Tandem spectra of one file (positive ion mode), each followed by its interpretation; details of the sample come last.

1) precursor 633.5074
183.1751;44 | 383.3105;48 <C21H44NaO4+> | 411.3465;160 <C25H47O4+>
412.3486;72 | 433.3286;99 <C25H46NaO4+> | 439.3757;54
467.4057;59 | 492.4871;34 | 633.5056;999 <C37H70NaO6+ (precursor)>
Result: Likely formula C37H70O6 ([M+Na]+, ion C37H70NaO6+). Likely class: Glycerolipids. Confidence 0.94. Retention 9.5 min.

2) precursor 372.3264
103.0542;131 <C8H7+> | 115.0526;89 | 130.0644;490 <C9H8N+>
148.0757;999 <C9H10NO+> | 352.3595;42 | 353.3515;51
372.3255;928 <C25H42NO+ (precursor)>
Result: Likely formula C25H41NO ([M+H]+, ion C25H42NO+). Confidence 0.82. Retention 9.6 min.
Ranked candidates for C25H41NO [M+H]+: N-hexadecyl-3-phenylprop-2-enamide, CCCCCCCCCCCCCCCCNC(=O)C=Cc1ccccc1 0.21 | CCCCCCCCCCCCCCCC[N+]([O-])=CC=Cc1ccccc1 (in silico) 0.15 | none of these 0.64

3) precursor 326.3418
85.1009;30 <C6H13+> | 233.8983;33 | 251.9097;32
261.8891;31 | 284.2946;243 <C18H38NO+> | 285.2964;60
326.3422;999 <C21H44NO+ (precursor)>
Result: Ion formula C21H44NO+; adduct and structure open. Confidence 0.93. Retention 9.7 min.
Ranked candidates for C21H43NO [M+H]+: N-propan-2-yloctadecanamide, CCCCCCCCCCCCCCCCCC(=O)NC(C)C 0.11 | 16-methyl-N-propan-2-ylheptadecanamide, CC(C)CCCCCCCCCCCCCCC(=O)NC(C)C 0.10 | propan-2-yl octadecanimidate, CCCCCCCCCCCCCCCCCC(=N)OC(C)C 0.03 | none of these 0.76

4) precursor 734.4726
79.0539;96 <C6H7+> | 93.0693;233 <C7H9+> | 107.0854;123 <C8H11+>
121.0999;164 <C9H13+> | 135.1157;157 <C10H15+> | 136.1200;71
149.1331;93 | 184.0734;228 <C5H15NO4P+> | 191.1791;725 <C14H23+>
192.1822;126 | 233.1875;71 | 307.2290;139 <C22H29N+•>
330.2793;143 <C22H36NO+> | 361.2748;182 <C26H35N+•> | 591.5100;87
593.4548;999 <C39H61O4+> | 594.4591;469 | 595.4667;171
Result: Ion formula C41H69NO8P+; adduct and structure open. Likely class: Glycerophospholipids. Confidence 0.96. Retention 9.9 min.

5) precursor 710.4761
79.0537;66 <C6H7+> | 93.0696;237 <C7H9+> | 107.0855;76 <C8H11+>
109.1000;52 <C8H13+> | 121.1011;129 <C9H13+> | 135.1161;127 <C10H15+>
149.1314;93 <C11H17+> | 184.0738;102 | 191.1785;606 <C14H23+>
192.1841;117 | 233.1901;66 <C16H25O+> | 306.2804;155
337.2746;172 <C24H35N+•> | 338.2781;96 | 569.4575;999
570.4586;478 | 571.4671;211 <C37H63O4+> | 572.4686;78
Result: Ion formula C39H69NO8P+; adduct and structure open. Confidence 0.97. Retention 10.0 min.

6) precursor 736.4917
93.0692;23 | 131.0858;27 | 145.1012;26
184.0731;49 | 211.2046;58 <C14H27O+> | 285.2412;50 <C17H33O3+>
354.2776;39 | 385.2732;45 <C25H37O3+> | 595.4725;999 <C39H63O4+>
596.4753;481 | 597.4803;125
Result: phosphatidylethanolamine; PE 36:6; C41H70NO8P; [M+H]+. Retention 10.1 min.

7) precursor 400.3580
103.0536;50 <C8H7+> | 105.0336;22 <C7H5O+> | 107.0484;11
115.0522;28 | 117.0688;12 | 130.0644;309 <C9H8N+>
131.0676;36 | 148.0750;503 <C9H10NO+> | 149.0777;36
400.3575;999 <C27H46NO+ (precursor)>
Result: Ion C27H46NO+; neutral C27H45NO, RDBE 6; structure open. Retention 10.1 min.

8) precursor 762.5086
95.0834;25 | 107.0850;24 | 121.0995;33
131.0850;41 <C10H11+> | 135.1159;36 | 164.0072;30
184.0727;350 <C5H15NO4P+> | 185.0755;26 | 219.2088;24
237.2207;47 <C16H29O+> | 311.2589;58 | 354.2785;45 <C24H36NO+>
619.4739;60 | 620.4754;26 | 621.4885;999 <C41H65O4+>
622.4915;470 | 623.4916;94 | 760.4905;38
Result: Ion formula C43H73NO8P+; adduct and structure open. Confidence 0.99. Retention 10.2 min.

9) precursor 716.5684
252.2682;203 <C17H34N+> | 253.2707;44 | 264.2684;999 <C18H34N+>
265.2716;201 | 272.2581;58 <C16H34NO2+> | 282.2784;130 <C18H36NO+>
283.2832;25 | 506.4948;124 | 507.4993;40
518.4938;389 <C34H64NO2+> | 519.4965;134 | 520.5071;67 <C34H66NO2+>
521.5118;29 | 536.5035;236 <C34H66NO3+> | 537.5088;106
572.4783;34 | 698.5566;115 <C40H76NO8+> | 699.5602;55
Result: Likely formula C40H77NO9 ([M+H]+, ion C40H78NO9+). Confidence 1.00. Retention 10.3 min.

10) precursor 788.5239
131.0845;23 | 184.0730;999 <C5H15NO4P+> | 185.0755;46
263.2366;37 | 337.2738;32 | 354.2796;37
385.2729;38 | 647.5039;940 <C43H67O4+> | 648.5071;484 <C39H71NO4P+>
649.5111;127
Result: Ion formula C45H75NO8P+; adduct and structure open. Confidence 1.00. Retention 10.3 min.

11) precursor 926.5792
188.0916;63 <C8H14NO4+> | 206.0998;26 | 220.0364;59 <C7H11NO5P+>
239.2386;22 | 286.0686;24 | 304.0786;51 <C8H19NO9P+>
623.5037;999 | 624.5070;440 | 625.5098;108
842.5317;88 <C48H77NO9P+> | 843.5385;43 | 890.5514;25
908.5599;30 | 926.5792;59 <C49H85NO13P+ (precursor)>
Result: Ion formula C49H85NO13P+; adduct and structure open. Confidence 0.96. Retention 10.3 min.

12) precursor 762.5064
93.0679;30 | 95.0853;29 | 105.0691;30
107.0846;31 | 184.0728;737 <C5H15NO4P+> | 185.0772;50
239.2361;42 <C16H31O+> | 313.2701;43 | 352.2646;43
383.2578;33 | 619.4692;68 | 620.4735;38
621.4874;999 <C41H65O4+> | 622.4896;486 | 623.4973;176
624.5026;66 | 760.4904;47 | 760.5970;40
Result: Ion formula C43H73NO8P+; adduct and structure open. Likely class: Glycerophospholipids. Confidence 0.98. Retention 10.4 min.

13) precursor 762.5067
95.0845;51 <C7H11+> | 107.0861;37 | 133.1014;35
145.0981;48 | 164.0091;34 | 184.0729;917 <C5H15NO4P+>
185.0740;59 | 313.2766;48 | 341.3073;38
352.2606;43 | 619.4705;61 | 619.5363;52
619.6037;41 | 621.4872;999 <C41H65O4+> | 622.4896;439
623.5010;308 <C41H67O4+> | 624.5043;91 | 760.5812;42
Result: Ion formula C43H73NO8P+; adduct and structure open. Likely class: Glycerophospholipids. Confidence 0.98. Retention 10.4 min.

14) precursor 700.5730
184.0732;94 | 252.2680;92 <C17H34N+> | 256.2634;22
264.2685;999 <C18H34N+> | 265.2717;207 | 282.2791;142 <C18H36NO+>
283.2825;39 | 490.4973;36 | 502.5008;80
503.5013;34 | 504.5126;30 | 520.5098;220
521.5127;105 | 682.5612;123 <C40H76NO7+> | 683.5655;68
Result: HexCer 18:1;O2/16:0, C40H77NO8, [M+H]+; hexosylceramide by its class-specific fragments. Retention 10.4 min.

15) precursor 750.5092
93.0714;23 | 143.0877;22 | 184.0733;999 <C5H15NO4P+>
185.0770;46 | 201.1619;29 | 225.2199;55 <C15H29O+>
299.2564;25 | 354.2820;33 | 385.2805;41
609.4879;937 <C40H65O4+> | 610.4929;381 | 611.4969;104
748.6231;23
Result: Ion formula C42H73NO8P+; adduct and structure open. Likely class: Glycerophospholipids. Confidence 0.99. Retention 10.5 min.

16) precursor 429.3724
95.0850;53 <C7H11+> | 135.0800;56 <C9H11O+> | 137.0956;72 <C9H13O+>
149.0966;317 | 150.0984;51 | 163.1118;264 <C11H15O+>
165.0907;999 <C10H13O2+> | 166.0947;154 | 173.1284;65
177.0897;333 <C11H13O2+> | 177.1283;66 | 179.1060;157 <C11H15O2+>
191.1060;358 <C12H15O2+> | 205.1214;261 <C13H17O2+> | 219.1386;173
233.1539;76 <C15H21O2+> | 289.2158;54 <C19H29O2+> | 429.3728;497 <C29H49O2+ (precursor)>
Result: Ion formula C29H49O2+; adduct and structure open. Likely class: Prenol lipids. Confidence 0.96. Retention 10.5 min.

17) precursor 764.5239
109.1024;24 | 119.0849;31 | 133.1000;31
184.0735;141 <C5H15NO4P+> | 203.1811;64 | 263.2383;54
269.2258;31 | 306.2806;26 | 330.2798;61
337.2734;323 <C21H37O3+> | 338.2759;59 | 361.2710;34
391.2850;24 | 621.4869;65 <C41H65O4+> | 622.4872;31
623.5030;999 <C41H67O4+> | 624.5073;514 <C37H71NO4P+> | 625.5089;92
Result: Ion formula C43H75NO8P+; adduct and structure open. Likely class: Glycerophospholipids. Confidence 1.00. Retention 10.6 min.

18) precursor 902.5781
152.0694;22 | 188.0909;64 <C8H14NO4+> | 203.1796;22
220.0363;74 <C7H11NO5P+> | 239.2380;31 | 286.0676;45 <C8H17NO8P+>
304.0799;46 <C15H14NO6+> | 313.2732;208 <C19H37O3+> | 314.2798;32
361.2747;22 | 599.5041;999 <C39H67O4+> | 600.5076;412
601.5107;86 | 818.5325;68 <C46H77NO9P+> | 819.5350;40 <C43H80O12P+>
866.5581;28 | 884.5711;24 | 902.5743;61 <C47H85NO13P+ (precursor)>
Result: Likely formula C47H84NO13P ([M+H]+, ion C47H85NO13P+). Likely class: Glycerophospholipids. Confidence 0.96. Retention 10.6 min.
Ranked candidates for C47H84NO13P [M+H]+: CCCCCC=CCC=CCCCCCCCC(=O)OCC(COP(=O)(O)OCCNCC1(O)OCC(O)C(O)C1O)OC(=O)CCCCCCCC=CCC=CCCCCC (in silico) 0.22 | none of these 0.78

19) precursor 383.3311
81.0695;71 | 95.0847;123 <C7H11+> | 97.0642;79 <C6H9O+>
107.0846;116 <C8H11+> | 109.1007;98 <C8H13+> | 121.1001;92 <C9H13+>
123.1147;59 | 135.1158;208 <C10H15+> | 149.0954;124 <C10H13O+>
149.1310;91 <C11H17+> | 157.0999;69 <C12H13+> | 161.0958;238 <C11H13O+>
163.1102;107 <C11H15O+> | 163.1478;101 <C12H19+> | 175.1105;204 <C12H15O+>
191.1780;60 <C14H23+> | 247.2410;243 <C18H31+> | 383.3315;999 <C27H43O+ (precursor)>
Result: Level 2: C27H42O | [M+H]+ | CC(C)CCCC(C)C1CCC2C3=CC=C4CC(=O)CCC4(C)C3CCC21C. Retention 10.6 min.

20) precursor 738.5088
120.9658;131 | 164.0072;349 | 184.0723;61 <C5H15NO4P+>
239.2383;45 | 313.2719;210 <C19H37O3+> | 314.2770;68
328.2615;52 <C22H34NO+> | 573.4871;220 <C37H65O4+> | 574.4941;93
595.4695;264 | 596.4763;101 <C35H67NO4P+> | 597.4871;999 <C39H65O4+>
598.4897;511 | 599.5005;122 <C39H67O4+> | 693.4423;145
694.4627;58 | 736.4858;275 | 738.5005;44 <C41H73NO8P+ (precursor)>
Result: Ion formula C41H73NO8P+; adduct and structure open. Likely class: Glycerophospholipids. Confidence 0.96. Retention 10.7 min.

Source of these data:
Source given for the study: food metagenome
Instrument: maXis
Study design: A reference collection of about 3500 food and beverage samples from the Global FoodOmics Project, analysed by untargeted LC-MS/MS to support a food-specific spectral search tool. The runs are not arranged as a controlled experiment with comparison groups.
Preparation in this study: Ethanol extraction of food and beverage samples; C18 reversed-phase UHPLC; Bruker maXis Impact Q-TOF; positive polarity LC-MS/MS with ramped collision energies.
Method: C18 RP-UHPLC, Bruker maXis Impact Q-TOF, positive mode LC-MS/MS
Extract: ethanol
Material: food and beverage
Data set: Global Foodomics dataset 3500
